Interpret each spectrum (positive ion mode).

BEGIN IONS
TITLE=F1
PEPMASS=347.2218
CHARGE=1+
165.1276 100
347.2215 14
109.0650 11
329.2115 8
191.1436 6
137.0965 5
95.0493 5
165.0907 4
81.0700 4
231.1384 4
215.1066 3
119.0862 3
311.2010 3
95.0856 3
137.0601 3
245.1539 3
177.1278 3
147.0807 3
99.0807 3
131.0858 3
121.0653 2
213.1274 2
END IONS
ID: Composition C21H31O4+; not identified further.
Peak formulas, by exact mass: 347.2215 precursor | 329.2115 C21H29O3+ loss of H2O | 191.1436 C13H19O+ loss of C8H12O3 | 165.1276 C11H17O+ loss of C10H14O3 | 137.0965 C9H13O+ | 109.0650 C7H9O+ | 95.0493 C6H7O+

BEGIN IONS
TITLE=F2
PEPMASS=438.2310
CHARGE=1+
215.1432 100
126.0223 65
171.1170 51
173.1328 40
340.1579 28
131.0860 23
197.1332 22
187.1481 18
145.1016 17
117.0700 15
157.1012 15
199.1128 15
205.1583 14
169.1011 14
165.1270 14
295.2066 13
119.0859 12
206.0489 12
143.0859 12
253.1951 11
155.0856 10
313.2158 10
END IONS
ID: Composition C23H36NO5S+; not identified further.
Peak formulas, by exact mass: 340.1579 C17H26NO4S+ loss of C6H10O | 295.2066 C21H27O+ loss of C2H9NO4S | 253.1951 C19H25+ loss of C4H11NO5S | 215.1432 C15H19O+ | 206.0489 C7H12NO4S+ | 205.1583 C14H21O+ | 199.1128 C14H15O+ | 197.1332 C15H17+ | 187.1481 C14H19+ | 173.1328 C13H17+ | 171.1170 C13H15+ | 169.1011 C13H13+ | 165.1270 C11H17O+ | 157.1012 C12H13+ | 155.0856 C12H11+ | 145.1016 C11H13+ | 143.0859 C11H11+ | 131.0860 C10H11+ | 126.0223 C2H8NO3S+ | 119.0859 C9H11+ | 117.0700 C9H9+

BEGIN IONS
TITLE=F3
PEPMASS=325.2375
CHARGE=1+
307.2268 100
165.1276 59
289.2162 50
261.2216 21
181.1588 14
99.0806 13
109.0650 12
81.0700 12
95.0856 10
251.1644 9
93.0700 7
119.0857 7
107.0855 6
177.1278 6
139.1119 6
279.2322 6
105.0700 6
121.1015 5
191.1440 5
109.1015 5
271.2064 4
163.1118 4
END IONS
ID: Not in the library, but it fragments like FA 18:2;O offset by +27.9949 = +CO. 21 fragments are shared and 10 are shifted. That gives C19H32O4 ([M+H]+). The scaffold is a hypothesis.
Peak formulas, by exact mass: 307.2268 C19H31O3+ loss of H2O | 289.2162 C19H29O2+ loss of 2 H2O | 279.2322 C18H31O2+ loss of CH2O2 | 271.2064 C19H27O+ loss of 3 H2O | 261.2216 C18H29O+ loss of CH2O2 + H2O | 251.1644 C15H23O3+ loss of C4H10O | 191.1440 C13H19O+ loss of C6H14O3 | 181.1588 C12H21O+ loss of C7H12O3 | 177.1278 C12H17O+ loss of C7H16O3 | 165.1276 C11H17O+ loss of C8H16O3 | 163.1118 C11H15O+ loss of C8H18O3 | 139.1119 C9H15O+ loss of C10H18O3 | 121.1015 C9H13+ | 119.0857 C9H11+ | 109.1015 C8H13+ | 109.0650 C7H9O+ | 107.0855 C8H11+ | 105.0700 C8H9+ | 99.0806 C6H11O+ | 95.0856 C7H11+ | 93.0700 C7H9+ | 81.0700 C6H9+

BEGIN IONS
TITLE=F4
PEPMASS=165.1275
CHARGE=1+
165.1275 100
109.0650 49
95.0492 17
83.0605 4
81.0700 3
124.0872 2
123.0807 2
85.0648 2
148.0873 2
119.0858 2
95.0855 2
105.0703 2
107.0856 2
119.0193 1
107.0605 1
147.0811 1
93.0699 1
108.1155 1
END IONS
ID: Composition C11H17O+; not identified further.
Peak formulas, by exact mass: 165.1275 precursor | 123.0807 C8H11O+ loss of C3H6 | 119.0858 C9H11+ loss of C2H6O | 109.0650 C7H9O+ loss of C4H8 | 95.0855 C7H11+ loss of C4H6O | 95.0492 C6H7O+ loss of C5H10 | 85.0648 C5H9O+ loss of C6H8 | 81.0700 C6H9+ loss of C5H8O

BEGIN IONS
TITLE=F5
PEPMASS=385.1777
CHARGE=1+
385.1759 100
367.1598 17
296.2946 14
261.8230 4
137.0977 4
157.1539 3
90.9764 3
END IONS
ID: Unassigned.

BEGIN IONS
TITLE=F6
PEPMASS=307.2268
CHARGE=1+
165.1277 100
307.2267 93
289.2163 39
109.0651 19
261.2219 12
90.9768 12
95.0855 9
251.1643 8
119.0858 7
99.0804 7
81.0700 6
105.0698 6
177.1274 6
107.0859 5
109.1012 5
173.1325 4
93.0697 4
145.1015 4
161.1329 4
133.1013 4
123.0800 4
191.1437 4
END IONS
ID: Composition C19H31O3+; not identified further. Co-elutes with F3, which gives this ion as a fragment: possibly formed in the source.
Peak formulas, by exact mass: 307.2267 precursor | 289.2163 C19H29O2+ loss of H2O | 261.2219 C18H29O+ loss of CH2O2 | 251.1643 C15H23O3+ loss of C4H8 | 177.1274 C12H17O+ loss of C7H14O2 | 173.1325 C13H17+ loss of C6H14O3 | 165.1277 C11H17O+ loss of C8H14O2 | 161.1329 C12H17+ loss of C7H14O3 | 145.1015 C11H13+ loss of C8H18O3 | 119.0858 C9H11+ loss of C10H20O3 | 109.1012 C8H13+ loss of C11H18O3 | 109.0651 C7H9O+ loss of C12H22O2 | 107.0859 C8H11+ | 105.0698 C8H9+ | 99.0804 C6H11O+ | 95.0855 C7H11+ | 93.0697 C7H9+ | 81.0700 C6H9+

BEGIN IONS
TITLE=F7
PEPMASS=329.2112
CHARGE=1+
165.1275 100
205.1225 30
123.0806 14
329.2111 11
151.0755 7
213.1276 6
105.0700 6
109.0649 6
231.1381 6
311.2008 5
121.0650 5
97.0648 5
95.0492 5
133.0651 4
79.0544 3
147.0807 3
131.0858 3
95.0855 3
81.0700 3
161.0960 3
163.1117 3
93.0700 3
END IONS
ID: Composition C21H29O3+; not identified further.
Peak formulas, by exact mass: 329.2111 precursor | 311.2008 C21H27O2+ loss of H2O | 231.1381 C15H19O2+ loss of C6H10O | 213.1276 C15H17O+ loss of C6H12O2 | 205.1225 C13H17O2+ loss of C8H12O | 165.1275 C11H17O+ loss of C10H12O2 | 151.0755 C9H11O2+ loss of C12H18O | 133.0651 C9H9O+ loss of C12H20O2 | 123.0806 C8H11O+ | 121.0650 C8H9O+ | 109.0649 C7H9O+ | 105.0700 C8H9+ | 97.0648 C6H9O+ | 95.0492 C6H7O+

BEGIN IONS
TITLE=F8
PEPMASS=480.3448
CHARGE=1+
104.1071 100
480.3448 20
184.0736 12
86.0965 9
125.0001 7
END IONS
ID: Composition C24H51NO6P+; not identified further. Likely class: Glycerophospholipids.
Peak formulas, by exact mass: 480.3448 precursor | 184.0736 C5H15NO4P+ | 125.0001 C2H6O4P+ | 104.1071 C5H14NO+ | 86.0965 C5H12N+

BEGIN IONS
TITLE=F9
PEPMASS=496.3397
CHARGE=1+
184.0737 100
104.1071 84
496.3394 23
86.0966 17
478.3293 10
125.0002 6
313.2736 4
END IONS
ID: Fragments are those of a lysophosphatidylcholine. Mass fits LPC 16:0, C24H50NO7P, as [M+H]+. Branching and the place of the chain on the backbone are not determined.
Peak formulas, by exact mass: 496.3394 precursor | 478.3293 C24H49NO6P+ loss of H2O | 313.2736 C19H37O3+ loss of C5H14NO4P | 184.0737 C5H15NO4P+ | 125.0002 C2H6O4P+ | 104.1071 C5H14NO+ | 86.0966 C5H12N+

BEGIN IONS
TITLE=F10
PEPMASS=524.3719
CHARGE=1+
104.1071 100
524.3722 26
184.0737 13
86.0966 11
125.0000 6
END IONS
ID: Composition C26H55NO7P+; not identified further.
Peak formulas, by exact mass: 524.3722 precursor | 184.0737 C5H15NO4P+ | 125.0000 C2H6O4P+ | 104.1071 C5H14NO+ | 86.0966 C5H12N+

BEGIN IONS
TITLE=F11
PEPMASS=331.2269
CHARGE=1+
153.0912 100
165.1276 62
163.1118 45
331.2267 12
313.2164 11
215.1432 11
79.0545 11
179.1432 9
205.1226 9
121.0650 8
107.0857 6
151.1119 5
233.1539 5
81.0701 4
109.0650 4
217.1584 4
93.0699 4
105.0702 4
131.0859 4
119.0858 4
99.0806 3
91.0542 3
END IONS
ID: Composition C21H31O3+; not identified further.
Peak formulas, by exact mass: 331.2267 precursor | 313.2164 C21H29O2+ loss of H2O | 233.1539 C15H21O2+ loss of C6H10O | 217.1584 C15H21O+ loss of C6H10O2 | 215.1432 C15H19O+ loss of C6H12O2 | 205.1226 C13H17O2+ loss of C8H14O | 179.1432 C12H19O+ loss of C9H12O2 | 165.1276 C11H17O+ loss of C10H14O2 | 163.1118 C11H15O+ loss of C10H16O2 | 153.0912 C9H13O2+ loss of C12H18O | 151.1119 C10H15O+ loss of C11H16O2 | 121.0650 C8H9O+ | 109.0650 C7H9O+ | 107.0857 C8H11+ | 81.0701 C6H9+ | 79.0545 C6H7+

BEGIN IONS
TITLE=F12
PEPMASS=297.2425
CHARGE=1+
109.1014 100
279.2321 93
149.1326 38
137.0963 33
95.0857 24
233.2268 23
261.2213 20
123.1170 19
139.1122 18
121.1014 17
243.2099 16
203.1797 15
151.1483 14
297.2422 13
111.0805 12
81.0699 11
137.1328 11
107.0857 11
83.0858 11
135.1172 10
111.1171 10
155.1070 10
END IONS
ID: Ion C18H33O3+, likely [M+H]+ of C18H32O3; structure open.
Peak formulas, by exact mass: 297.2422 precursor | 279.2321 C18H31O2+ loss of H2O | 261.2213 C18H29O+ loss of 2 H2O | 233.2268 C17H29+ loss of CH2O2 + H2O | 203.1797 C15H23+ loss of C3H10O3 | 155.1070 C9H15O2+ loss of C9H18O | 151.1483 C11H19+ loss of C7H14O3 | 149.1326 C11H17+ loss of C7H16O3 | 139.1122 C9H15O+ loss of C9H18O2 | 137.1328 C10H17+ loss of C8H16O3 | 137.0963 C9H13O+ loss of C9H20O2 | 135.1172 C10H15+ loss of C8H18O3 | 123.1170 C9H15+ loss of C9H18O3 | 121.1014 C9H13+ loss of C9H20O3 | 111.1171 C8H15+ loss of C10H18O3 | 111.0805 C7H11O+ loss of C11H22O2 | 109.1014 C8H13+ loss of C10H20O3 | 107.0857 C8H11+ loss of C10H22O3 | 95.0857 C7H11+ | 83.0858 C6H11+ | 81.0699 C6H9+

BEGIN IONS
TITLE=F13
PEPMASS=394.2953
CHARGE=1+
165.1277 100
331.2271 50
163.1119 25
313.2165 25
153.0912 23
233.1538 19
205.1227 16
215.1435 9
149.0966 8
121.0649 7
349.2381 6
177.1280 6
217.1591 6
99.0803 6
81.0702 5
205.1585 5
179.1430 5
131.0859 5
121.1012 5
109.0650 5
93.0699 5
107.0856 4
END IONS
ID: Composition C23H40NO4+; not identified further.
Peak formulas, by exact mass: 349.2381 C21H33O4+ loss of C2H7N | 331.2271 C21H31O3+ loss of C2H9NO | 313.2165 C21H29O2+ loss of C2H11NO2 | 233.1538 C15H21O2+ loss of C8H19NO2 | 217.1591 C15H21O+ loss of C8H19NO3 | 215.1435 C15H19O+ loss of C8H21NO3 | 205.1585 C14H21O+ loss of C9H19NO3 | 205.1227 C13H17O2+ loss of C10H23NO2 | 179.1430 C12H19O+ | 177.1280 C12H17O+ | 165.1277 C11H17O+ | 163.1119 C11H15O+ | 153.0912 C9H13O2+ | 149.0966 C10H13O+ | 131.0859 C10H11+ | 121.1012 C9H13+ | 121.0649 C8H9O+ | 109.0650 C7H9O+ | 107.0856 C8H11+ | 99.0803 C6H11O+ | 93.0699 C7H9+ | 81.0702 C6H9+

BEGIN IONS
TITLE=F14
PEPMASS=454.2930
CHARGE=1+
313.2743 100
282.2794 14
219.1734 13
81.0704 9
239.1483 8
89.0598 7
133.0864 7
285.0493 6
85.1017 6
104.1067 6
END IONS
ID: LPE 16:0, C21H44NO7P, [M+H]+; lysophosphatidylethanolamine by its class-specific fragments. Branching and the place of the chain on the backbone are not determined.
Peak formulas, by exact mass: 313.2743 C19H37O3+ loss of C2H8NO4P | 282.2794 C18H36NO+ loss of C3H9O6P | 133.0864 C6H13O3+ | 89.0598 C4H9O2+ | 85.1017 C6H13+ | 81.0704 C6H9+

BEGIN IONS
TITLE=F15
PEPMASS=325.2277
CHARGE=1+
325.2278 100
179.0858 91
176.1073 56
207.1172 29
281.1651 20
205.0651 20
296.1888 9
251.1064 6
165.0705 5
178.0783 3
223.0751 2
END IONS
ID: Composition C21H29N2O+; not identified further.
Peak formulas, by exact mass: 325.2278 precursor | 281.1651 C18H21N2O+ loss of C3H8 | 207.1172 C16H15+ loss of C5H14N2O | 179.0858 C14H11+ loss of C7H18N2O | 176.1073 C11H14NO+ loss of C10H15N | 165.0705 C13H9+ loss of C8H20N2O

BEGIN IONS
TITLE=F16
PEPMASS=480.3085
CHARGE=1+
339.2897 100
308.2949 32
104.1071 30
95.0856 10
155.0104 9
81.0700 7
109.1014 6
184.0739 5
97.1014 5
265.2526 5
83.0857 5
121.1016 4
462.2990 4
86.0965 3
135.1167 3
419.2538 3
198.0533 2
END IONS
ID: Composition C23H47NO7P+; not identified further. Likely class: Glycerophospholipids.
Peak formulas, by exact mass: 339.2897 C21H39O3+ loss of C2H8NO4P | 308.2949 C20H38NO+ loss of C3H9O6P | 265.2526 C18H33O+ | 184.0739 C5H15NO4P+ | 155.0104 C3H8O5P+ | 109.1014 C8H13+ | 104.1071 C5H14NO+ | 97.1014 C7H13+ | 95.0856 C7H11+ | 83.0857 C6H11+ | 81.0700 C6H9+

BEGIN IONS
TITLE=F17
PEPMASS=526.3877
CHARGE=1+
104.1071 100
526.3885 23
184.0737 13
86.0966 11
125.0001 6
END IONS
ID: Composition C26H57NO7P+; not identified further. Likely class: Glycerophospholipids.
Peak formulas, by exact mass: 526.3885 precursor | 184.0737 C5H15NO4P+ | 125.0001 C2H6O4P+ | 104.1071 C5H14NO+ | 86.0966 C5H12N+

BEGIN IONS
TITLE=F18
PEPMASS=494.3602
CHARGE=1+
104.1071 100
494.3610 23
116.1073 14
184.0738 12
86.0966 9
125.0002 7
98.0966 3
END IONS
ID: Lipid LPC O-17:1 (C25H52NO6P, [M+H]+); chains and positions are not fixed.
Peak formulas, by exact mass: 494.3610 precursor | 184.0738 C5H15NO4P+ | 125.0002 C2H6O4P+ | 116.1073 C6H14NO+ | 104.1071 C5H14NO+ | 86.0966 C5H12N+

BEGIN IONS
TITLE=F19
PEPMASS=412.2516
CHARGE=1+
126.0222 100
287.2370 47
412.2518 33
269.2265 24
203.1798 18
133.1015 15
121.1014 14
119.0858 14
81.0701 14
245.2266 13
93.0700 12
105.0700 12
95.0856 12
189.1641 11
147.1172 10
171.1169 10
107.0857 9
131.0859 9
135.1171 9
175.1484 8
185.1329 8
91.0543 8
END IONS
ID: C22H37NO4S, seen as [M+H]+: FA 20:4 amide of taurine. Belongs to N-acyl amide.
Peak formulas, by exact mass: 412.2518 precursor | 287.2370 C20H31O+ loss of C2H7NO3S | 269.2265 C20H29+ loss of C2H9NO4S | 245.2266 C18H29+ loss of C4H9NO4S | 203.1798 C15H23+ | 189.1641 C14H21+ | 185.1329 C14H17+ | 175.1484 C13H19+ | 171.1169 C13H15+ | 147.1172 C11H15+ | 135.1171 C10H15+ | 133.1015 C10H13+ | 131.0859 C10H11+ | 126.0222 C2H8NO3S+ | 121.1014 C9H13+ | 119.0858 C9H11+ | 107.0857 C8H11+ | 105.0700 C8H9+ | 95.0856 C7H11+ | 93.0700 C7H9+ | 91.0543 C7H7+ | 81.0701 C6H9+

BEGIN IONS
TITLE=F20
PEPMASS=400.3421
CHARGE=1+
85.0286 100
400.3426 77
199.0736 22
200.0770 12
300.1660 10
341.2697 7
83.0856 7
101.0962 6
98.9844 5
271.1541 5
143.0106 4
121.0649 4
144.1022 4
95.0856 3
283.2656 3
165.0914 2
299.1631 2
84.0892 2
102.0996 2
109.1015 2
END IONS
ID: Lipid: CAR 16:0 (C23H45NO4, [M+H]+).
Peak formulas, by exact mass: 400.3426 precursor | 341.2697 C20H37O4+ loss of C3H9N | 121.0649 C8H9O+ | 101.0962 C6H13O+ | 85.0286 C4H5O2+ | 83.0856 C6H11+

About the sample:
Mass spectrometer: Q Exactive
Preparation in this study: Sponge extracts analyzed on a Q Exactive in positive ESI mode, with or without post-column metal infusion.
Study design: Sponge extracts were analyzed by LC-MS in positive mode to look for halogenated metabolites. Samples were run without metal infusion and with post-column infusion of calcium, vanadium and magnesium or of iron, copper and zinc to detect metal adducts.
Run details: method: positive mode, no metal infusion; material: sponge extract
Title: 06102022 QE pos-mode
